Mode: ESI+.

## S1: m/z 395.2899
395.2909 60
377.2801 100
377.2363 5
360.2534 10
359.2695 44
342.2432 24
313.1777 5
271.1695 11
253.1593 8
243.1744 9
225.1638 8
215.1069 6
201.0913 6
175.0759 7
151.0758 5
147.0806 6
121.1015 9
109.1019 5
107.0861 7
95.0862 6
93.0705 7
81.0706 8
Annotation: Assigned ions: 377.2801 C22H37N2O3+, 359.2695 C22H35N2O2+. Ion C22H39N2O4+, likely [M+H]+ of C22H38N2O4; structure open. Elutes at 4.8 min.

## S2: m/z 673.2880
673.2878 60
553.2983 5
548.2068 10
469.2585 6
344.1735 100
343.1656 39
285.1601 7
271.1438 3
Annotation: Not annotated. Elutes at 4.9 min.

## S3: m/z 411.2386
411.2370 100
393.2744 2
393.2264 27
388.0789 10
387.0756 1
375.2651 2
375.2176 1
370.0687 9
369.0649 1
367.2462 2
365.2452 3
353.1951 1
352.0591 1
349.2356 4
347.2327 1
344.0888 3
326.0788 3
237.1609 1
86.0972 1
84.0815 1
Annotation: Unknown. Elutes at 4.9 min.

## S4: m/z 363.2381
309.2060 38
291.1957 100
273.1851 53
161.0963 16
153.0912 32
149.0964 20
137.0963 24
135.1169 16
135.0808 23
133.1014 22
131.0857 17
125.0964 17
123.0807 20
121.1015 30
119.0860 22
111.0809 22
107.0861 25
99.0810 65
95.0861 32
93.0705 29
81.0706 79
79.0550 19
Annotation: Fragments: 291.1957 C18H27O3+, 99.0810 C6H11O+, 81.0706 C6H9+. Ion C18H35O7+, likely [M+H]+ of C18H34O7; structure open. Elutes at 4.8 min.

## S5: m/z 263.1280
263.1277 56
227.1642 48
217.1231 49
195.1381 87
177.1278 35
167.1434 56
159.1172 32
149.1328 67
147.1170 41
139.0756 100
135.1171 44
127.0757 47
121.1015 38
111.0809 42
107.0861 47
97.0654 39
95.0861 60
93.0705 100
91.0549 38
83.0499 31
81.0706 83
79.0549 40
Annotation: Ion formula C15H19O4+; adduct and structure open. Elutes at 4.9 min.

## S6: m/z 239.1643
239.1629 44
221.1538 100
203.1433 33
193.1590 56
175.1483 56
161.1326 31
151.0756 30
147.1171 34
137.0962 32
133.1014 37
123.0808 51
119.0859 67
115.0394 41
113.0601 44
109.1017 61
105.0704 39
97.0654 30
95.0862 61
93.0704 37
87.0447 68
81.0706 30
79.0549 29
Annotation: Ion formula C14H23O3+; adduct and structure open. Elutes at 4.8 min.

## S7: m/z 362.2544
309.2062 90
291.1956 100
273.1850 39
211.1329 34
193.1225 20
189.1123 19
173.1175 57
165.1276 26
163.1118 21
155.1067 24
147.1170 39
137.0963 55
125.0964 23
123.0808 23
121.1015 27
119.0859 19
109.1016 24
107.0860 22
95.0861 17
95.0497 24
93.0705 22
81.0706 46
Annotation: Ion formula C18H36NO6+; adduct and structure open. Elutes at 4.8 min.

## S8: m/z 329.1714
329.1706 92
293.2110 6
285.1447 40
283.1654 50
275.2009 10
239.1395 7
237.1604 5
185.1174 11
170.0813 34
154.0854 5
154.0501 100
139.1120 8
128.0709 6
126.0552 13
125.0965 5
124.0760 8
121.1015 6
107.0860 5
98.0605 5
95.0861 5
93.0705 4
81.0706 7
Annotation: Ion formula C15H25N2O6+; adduct and structure open. Elutes at 4.9 min.

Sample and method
Species: Mus musculus
Acquired on: Q Exactive
Preparation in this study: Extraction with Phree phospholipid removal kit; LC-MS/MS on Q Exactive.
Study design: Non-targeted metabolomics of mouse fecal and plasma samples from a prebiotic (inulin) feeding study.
Sample: treatment: inulin prebiotic; extract: Phree phospholipid removal kit; material: feces
Study: Plasma and Fecal Samples
MassIVE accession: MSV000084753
